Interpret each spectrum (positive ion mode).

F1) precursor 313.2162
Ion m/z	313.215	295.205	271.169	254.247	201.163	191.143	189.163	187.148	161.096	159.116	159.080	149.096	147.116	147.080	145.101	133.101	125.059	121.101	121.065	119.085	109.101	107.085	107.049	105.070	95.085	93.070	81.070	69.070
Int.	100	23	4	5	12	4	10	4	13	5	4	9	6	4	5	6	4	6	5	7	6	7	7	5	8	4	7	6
Composition C21H29O2+; not identified further. Retention time: 442 s.
Peak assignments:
69.070 = C5H9+
81.070 = C6H9+
93.070 = C7H9+
95.085 = C7H11+
105.070 = C8H9+
107.049 = C7H7O+
107.085 = C8H11+
109.101 = C8H13+
119.085 = C9H11+
121.065 = C8H9O+
121.101 = C9H13+
125.059 = C7H9O2+
133.101 = C10H13+
145.101 = C11H13+
147.080 = C10H11O+
147.116 = C11H15+
149.096 = C10H13O+
159.080 = C11H11O+
159.116 = C12H15+
161.096 = C11H13O+
187.148 = C14H19+
189.163 = C14H21+
191.143 = C13H19O+
201.163 = C15H21+
271.169 = C18H23O2+ (C3H6 lost)
295.205 = C21H27O+ (H2O lost)
313.215 = precursor

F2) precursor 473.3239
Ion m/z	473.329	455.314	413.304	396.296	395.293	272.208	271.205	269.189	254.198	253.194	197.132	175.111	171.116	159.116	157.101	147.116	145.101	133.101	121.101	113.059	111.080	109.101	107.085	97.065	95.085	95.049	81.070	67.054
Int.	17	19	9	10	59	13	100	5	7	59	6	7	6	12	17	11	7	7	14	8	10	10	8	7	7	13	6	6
Ion C29H45O5+, likely [M+H]+ of C29H44O5; structure open. Retention time: 443 s.
Peak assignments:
67.054 = C5H7+
81.070 = C6H9+
95.049 = C6H7O+
95.085 = C7H11+
97.065 = C6H9O+
107.085 = C8H11+
109.101 = C8H13+
111.080 = C7H11O+
113.059 = C6H9O2+
121.101 = C9H13+
133.101 = C10H13+
145.101 = C11H13+
147.116 = C11H15+
157.101 = C12H13+
159.116 = C12H15+
171.116 = C13H15+
175.111 = C12H15O+
197.132 = C15H17+
253.194 = C19H25+
269.189 = C19H25O+
271.205 = C19H27O+
395.293 = C27H39O2+ (C2H6O3 lost)
413.304 = C27H41O3+ (C2H4O2 lost)
455.314 = C29H43O4+ (H2O lost)
473.329 = precursor

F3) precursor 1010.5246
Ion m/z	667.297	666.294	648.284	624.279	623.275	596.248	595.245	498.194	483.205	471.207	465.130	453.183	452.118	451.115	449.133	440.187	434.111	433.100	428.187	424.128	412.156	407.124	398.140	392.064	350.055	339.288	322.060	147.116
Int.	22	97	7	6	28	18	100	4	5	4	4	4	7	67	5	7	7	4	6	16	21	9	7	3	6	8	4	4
Not annotated. Retention time: 443 s.

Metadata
Source: Alternaria
Mass spectrometer: Q Exactive
Preparation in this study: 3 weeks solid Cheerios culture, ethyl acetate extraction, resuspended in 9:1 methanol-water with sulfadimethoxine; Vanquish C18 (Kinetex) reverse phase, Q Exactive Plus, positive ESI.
Time: 3 weeks
Material: fungal culture extract
Extract: ethyl acetate
Method: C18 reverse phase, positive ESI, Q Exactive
Title: Chemical and Genetic Fungal Diversity
MassIVE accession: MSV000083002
